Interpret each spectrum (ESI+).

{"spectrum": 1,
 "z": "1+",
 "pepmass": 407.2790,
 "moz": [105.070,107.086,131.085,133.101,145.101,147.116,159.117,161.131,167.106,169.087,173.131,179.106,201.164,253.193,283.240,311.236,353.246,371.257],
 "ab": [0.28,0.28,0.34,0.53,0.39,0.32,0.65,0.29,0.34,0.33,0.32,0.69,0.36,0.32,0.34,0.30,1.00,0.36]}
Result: Ion C24H39O5+, likely [M+H]+ of C24H38O5; structure open. Class: Steroids and steroid derivatives. Estimated probability 0.97. Retention time: 259 s.
Peak assignments: 105.070 C8H9+; 107.086 C8H11+; 131.085 C10H11+; 133.101 C10H13+; 145.101 C11H13+; 147.116 C11H15+; 159.117 C12H15+; 161.131 C12H17+; 167.106 C10H15O2+; 173.131 C13H17+; 179.106 C11H15O2+; 201.164 C15H21+; 283.240 C21H31+ (loss of C3H8O5); 311.236 C22H31O+ (loss of C2H8O4); 353.246 C24H33O2+ (loss of 3 H2O); 371.257 C24H35O3+ (loss of 2 H2O)

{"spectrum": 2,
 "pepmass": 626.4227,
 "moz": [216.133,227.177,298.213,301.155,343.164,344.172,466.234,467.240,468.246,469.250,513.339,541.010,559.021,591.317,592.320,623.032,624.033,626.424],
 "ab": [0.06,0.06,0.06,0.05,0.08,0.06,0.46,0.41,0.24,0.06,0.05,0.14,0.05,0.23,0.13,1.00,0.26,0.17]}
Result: No annotation. Retention time: 261 s.

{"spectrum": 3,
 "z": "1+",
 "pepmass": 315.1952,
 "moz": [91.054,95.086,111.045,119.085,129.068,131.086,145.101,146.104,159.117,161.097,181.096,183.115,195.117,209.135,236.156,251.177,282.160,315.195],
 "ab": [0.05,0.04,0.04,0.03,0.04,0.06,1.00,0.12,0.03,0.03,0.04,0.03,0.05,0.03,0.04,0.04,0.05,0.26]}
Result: Ion formula C20H27O3+; adduct and structure open. Estimated probability 1.00. Retention time: 262 s.
Peak assignments: 91.054 C7H7+; 95.086 C7H11+; 111.045 C6H7O2+; 131.086 C10H11+ (loss of C10H16O3); 145.101 C11H13+ (loss of C9H14O3); 195.117 C15H15+ (loss of C5H12O3); 251.177 C19H23+ (loss of CH2O2 + H2O); 315.195 C20H27O3+ (precursor)

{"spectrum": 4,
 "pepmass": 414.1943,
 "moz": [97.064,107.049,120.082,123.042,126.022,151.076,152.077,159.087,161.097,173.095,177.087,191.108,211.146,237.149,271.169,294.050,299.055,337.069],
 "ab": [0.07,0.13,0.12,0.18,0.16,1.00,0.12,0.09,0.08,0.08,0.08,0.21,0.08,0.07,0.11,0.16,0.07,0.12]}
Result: Unassigned. Retention time: 263 s.

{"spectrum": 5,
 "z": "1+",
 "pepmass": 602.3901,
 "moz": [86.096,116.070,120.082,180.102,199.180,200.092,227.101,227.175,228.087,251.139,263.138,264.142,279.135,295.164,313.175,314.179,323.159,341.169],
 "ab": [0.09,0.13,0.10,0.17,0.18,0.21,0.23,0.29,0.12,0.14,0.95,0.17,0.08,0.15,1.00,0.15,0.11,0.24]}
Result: Ion C32H52N5O6+, likely [M+H]+ of C32H51N5O6; structure open. Class: Polypeptides. Estimated probability 0.94. Retention time: 269 s.
Peak assignments: 86.096 C5H12N+; 116.070 C5H10NO2+; 180.102 C10H14NO2+; 199.180 C11H23N2O+; 227.101 C10H15N2O4+; 227.175 C12H23N2O2+; 251.139 C13H19N2O3+; 263.138 C14H19N2O3+; 295.164 C15H23N2O4+; 313.175 C15H25N2O5+; 323.159 C16H23N2O5+; 341.169 C16H25N2O6+

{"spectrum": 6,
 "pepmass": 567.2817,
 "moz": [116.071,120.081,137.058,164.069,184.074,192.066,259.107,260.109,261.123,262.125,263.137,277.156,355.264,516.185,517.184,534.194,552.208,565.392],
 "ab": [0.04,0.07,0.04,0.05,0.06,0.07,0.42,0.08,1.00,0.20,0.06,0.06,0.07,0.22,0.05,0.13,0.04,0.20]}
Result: Not annotated. Retention time: 271 s.

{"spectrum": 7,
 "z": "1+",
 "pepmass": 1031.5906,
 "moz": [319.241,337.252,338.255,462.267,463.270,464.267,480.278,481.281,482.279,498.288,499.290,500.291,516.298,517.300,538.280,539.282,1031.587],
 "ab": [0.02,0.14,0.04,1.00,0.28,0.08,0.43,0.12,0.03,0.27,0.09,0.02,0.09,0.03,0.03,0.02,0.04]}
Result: Ion formula C52H91N2O14S2+; adduct and structure open. Class: Steroids and steroid derivatives. Estimated probability 1.00. Retention time: 272 s.
Structure candidates for C26H45NO7S [2M+H]+, most likely first: Taurocholic acid, CC(CCC(=O)NCCS(=O)(=O)O)C1CCC2C3C(O)CC4CC(O)CCC4(C)C3CC(O)C12C, p=0.30; CC1CC(O)CC2CC(O)C3C(CC(O)C4(C)C(C(C)CCC(=O)NCCS(=O)(=O)O)CCC34)C12, p=0.03; none of these, p=0.67

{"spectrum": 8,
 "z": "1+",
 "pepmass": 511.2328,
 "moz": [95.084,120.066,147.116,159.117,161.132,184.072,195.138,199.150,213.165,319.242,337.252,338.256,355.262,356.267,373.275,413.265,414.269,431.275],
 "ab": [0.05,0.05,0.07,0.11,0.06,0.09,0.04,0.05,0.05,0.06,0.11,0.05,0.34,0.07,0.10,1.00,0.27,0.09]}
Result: Ion C24H40NaO8S+, likely [M+Na]+ of C24H40O8S; structure open. Class: Steroids and steroid derivatives. Estimated probability 0.97. Retention time: 277 s.
Structure candidates for C24H40O8S [M+Na]+, most likely first: CC(CCC(=O)O)C1CCC2C3C(OS(=O)(=O)O)C(O)C4CC(O)CCC4(C)C3CCC12C, p=0.10; CC(CCC(=O)O)C1CCC2C3C(O)C(O)C4CC(OS(=O)(=O)O)CCC4(C)C3CCC12C, p=0.08; none of these, p=0.82
Peak assignments: 147.116 C11H15+; 159.117 C12H15+; 161.132 C12H17+; 195.138 C12H19O2+; 199.150 C12H23S+; 213.165 C13H25S+; 413.265 C24H38NaO4+ (loss of H2O4S); 431.275 C24H40NaO5+ (loss of SO3)

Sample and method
Organism: Mus musculus
Instrument: maXis
Preparation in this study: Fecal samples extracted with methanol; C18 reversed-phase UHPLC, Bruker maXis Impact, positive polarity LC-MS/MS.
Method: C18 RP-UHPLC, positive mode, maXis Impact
Material: feces
Extract: methanol
Dataset: SEED Mouse Fecal
